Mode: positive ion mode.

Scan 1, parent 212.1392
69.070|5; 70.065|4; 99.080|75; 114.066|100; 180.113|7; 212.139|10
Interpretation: Composition C10H18N3O2+; not identified further. Observed at 32 s.

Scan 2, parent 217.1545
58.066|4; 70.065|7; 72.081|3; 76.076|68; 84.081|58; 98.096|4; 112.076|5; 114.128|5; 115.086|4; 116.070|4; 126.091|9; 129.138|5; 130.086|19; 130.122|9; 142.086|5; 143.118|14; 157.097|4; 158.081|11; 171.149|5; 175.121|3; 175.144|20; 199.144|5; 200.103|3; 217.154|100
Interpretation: Composition C10H21N2O3+; not identified further. Observed at 16 s.

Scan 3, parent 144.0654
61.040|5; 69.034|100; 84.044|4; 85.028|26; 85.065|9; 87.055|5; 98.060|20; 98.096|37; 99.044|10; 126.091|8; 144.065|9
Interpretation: Composition C6H10NO3+; not identified further. Observed at 29 s.
Ranked candidates for C6H9NO3 [M+H]+: 2-(2-methylprop-2-enoylamino)acetic acid, C=C(C)C(=O)NCC(=O)O, p=18%; 2-Butenoylglycine, CC=CC(=O)NCC(=O)O, p=8%; not listed, p=74%

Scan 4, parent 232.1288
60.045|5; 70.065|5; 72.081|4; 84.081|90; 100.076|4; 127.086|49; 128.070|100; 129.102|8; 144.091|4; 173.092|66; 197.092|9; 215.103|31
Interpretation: Composition C9H18N3O4+; not identified further. Likely class: Carboxylic acids and derivatives. Observed at 24 s.

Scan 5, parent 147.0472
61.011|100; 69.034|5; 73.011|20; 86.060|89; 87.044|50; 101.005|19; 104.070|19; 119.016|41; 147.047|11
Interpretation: Composition C6H11O2S+; not identified further. Another ion of the same compound would help confirm this. Observed at 23 s.

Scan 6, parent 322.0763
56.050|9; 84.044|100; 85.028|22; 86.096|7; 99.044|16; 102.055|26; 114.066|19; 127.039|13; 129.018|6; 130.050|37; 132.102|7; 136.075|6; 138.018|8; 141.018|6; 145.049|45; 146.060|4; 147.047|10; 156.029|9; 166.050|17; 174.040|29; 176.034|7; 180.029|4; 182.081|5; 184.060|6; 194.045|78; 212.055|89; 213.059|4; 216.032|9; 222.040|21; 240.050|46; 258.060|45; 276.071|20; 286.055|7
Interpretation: Likely formula C11H15NO10 ([M+H]+, ion C11H16NO10+). Likely class: Carboxylic acids and derivatives. Observed at 22 s.
Ranked candidates for C11H15NO10 [M+H]+: O=C(O)CCC(NC(=O)CC(O)(CC(=O)O)C(=O)O)C(=O)O, p=30%; O=C(O)CCC(NC(=O)C(O)(CC(=O)O)CC(=O)O)C(=O)O, p=23%; NC(CCC(=O)O)C(=O)OC(CC(=O)O)(CC(=O)O)C(=O)O, p=5%; not listed, p=42%

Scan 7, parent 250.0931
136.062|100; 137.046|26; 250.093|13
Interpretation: Likely formula C10H11N5O3 ([M+H]+, ion C10H12N5O3+). Observed at 29 s.
Ranked candidates for C10H11N5O3 [M+H]+: Nc1ncnc2c1ncn2C1OC(CO)C2OC21, p=11%; Nc1ncnc2c1ncn2C1C=C(O)C(CO)O1 (in silico), p=7%; Nc1ncnc2c1ncn2C1OC(CO)=CC1O, p=6%; 2-(6-aminopurin-9-yl)-5-methylideneoxolane-3,4-diol, C=C1OC(n2cnc3c(N)ncnc32)C(O)C1O, p=3%; not listed, p=73%

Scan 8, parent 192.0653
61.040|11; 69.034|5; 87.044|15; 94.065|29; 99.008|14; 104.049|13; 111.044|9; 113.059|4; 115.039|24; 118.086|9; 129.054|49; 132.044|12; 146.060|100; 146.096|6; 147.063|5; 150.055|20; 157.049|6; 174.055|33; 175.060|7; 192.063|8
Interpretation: Composition C10H10NO3+; not identified further. May be an in-source fragment. Observed at 30 s.

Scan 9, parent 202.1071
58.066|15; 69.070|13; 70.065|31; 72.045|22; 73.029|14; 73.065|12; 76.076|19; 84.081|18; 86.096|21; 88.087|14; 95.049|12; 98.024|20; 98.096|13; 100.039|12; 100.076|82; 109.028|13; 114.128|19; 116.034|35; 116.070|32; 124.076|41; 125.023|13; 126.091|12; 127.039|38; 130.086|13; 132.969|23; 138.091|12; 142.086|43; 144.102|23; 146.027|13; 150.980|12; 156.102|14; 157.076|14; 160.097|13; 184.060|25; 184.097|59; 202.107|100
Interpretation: Composition C9H16NO4+; not identified further. Observed at 30 s.

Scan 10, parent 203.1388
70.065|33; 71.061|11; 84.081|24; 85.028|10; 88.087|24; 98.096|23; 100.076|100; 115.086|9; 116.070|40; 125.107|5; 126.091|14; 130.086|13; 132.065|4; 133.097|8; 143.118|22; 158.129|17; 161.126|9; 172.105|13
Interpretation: Composition C9H19N2O3+; not identified further. Observed at 19 s.

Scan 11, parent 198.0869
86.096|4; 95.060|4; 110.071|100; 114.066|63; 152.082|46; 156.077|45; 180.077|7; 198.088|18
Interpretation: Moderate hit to N-Acetylhistidine, CC(=O)NC(Cc1c[nH]cn1)C(=O)O; C8H11N3O3 as [M+H]+. The formula is firmer than the structure. Belongs to Organic acids and derivatives / Carboxylic acids and derivatives. Observed at 16 s.

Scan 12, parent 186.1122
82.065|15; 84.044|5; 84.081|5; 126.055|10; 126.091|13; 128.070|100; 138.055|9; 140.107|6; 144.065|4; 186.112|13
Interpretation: Composition C9H16NO3+; not identified further. Likely class: Carboxylic acids and derivatives. Observed at 20 s.

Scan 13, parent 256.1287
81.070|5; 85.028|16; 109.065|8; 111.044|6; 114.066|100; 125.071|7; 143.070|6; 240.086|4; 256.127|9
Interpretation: Likely formula C11H17N3O4 ([M+H]+, ion C11H18N3O4+). Observed at 28 s.

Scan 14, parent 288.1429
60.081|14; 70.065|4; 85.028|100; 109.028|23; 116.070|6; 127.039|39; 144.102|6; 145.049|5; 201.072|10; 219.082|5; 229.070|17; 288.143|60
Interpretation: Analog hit: CAR 5:1 | [M]+ | delta +43.9898 | +CO2. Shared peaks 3, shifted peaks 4. That gives C13H22NO6+. The formula is firmer than the structure. Observed at 25 s.

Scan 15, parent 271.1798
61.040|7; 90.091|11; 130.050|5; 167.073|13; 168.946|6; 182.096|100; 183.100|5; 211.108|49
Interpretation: [M+H]+ of C17H22N2O: Doxylamine, CN(C)CCOC(C)(c1ccccc1)c1ccccn1, or an isomer much like it. Likely class: Benzene and substituted derivatives. Observed at 7 s.
Ranked candidates for C17H22N2O [M+H]+: Doxylamine, CN(C)CCOC(C)(c1ccccc1)c1ccccn1, p=43%; not listed, p=57%

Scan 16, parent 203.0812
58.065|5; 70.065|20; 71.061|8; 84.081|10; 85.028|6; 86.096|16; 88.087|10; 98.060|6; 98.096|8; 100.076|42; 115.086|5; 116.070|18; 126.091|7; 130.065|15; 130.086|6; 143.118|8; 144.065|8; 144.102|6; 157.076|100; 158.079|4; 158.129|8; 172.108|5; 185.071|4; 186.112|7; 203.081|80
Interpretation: Composition C11H11N2O2+; not identified further. Observed at 23 s.

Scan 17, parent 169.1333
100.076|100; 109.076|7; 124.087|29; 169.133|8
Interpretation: Composition C9H17N2O+; not identified further. Observed at 21 s.

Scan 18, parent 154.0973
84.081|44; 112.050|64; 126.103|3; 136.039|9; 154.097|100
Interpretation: Composition C7H12N3O+; not identified further. Observed at 30 s.

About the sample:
Sample origin: Homo sapiens
MS platform: Q Exactive
This injection: method: C18 RP-UHPLC, positive mode, Q Exactive; material: urine; clinical group: type 1 diabetes, overweight
Study: IIN - Seed Urine Data
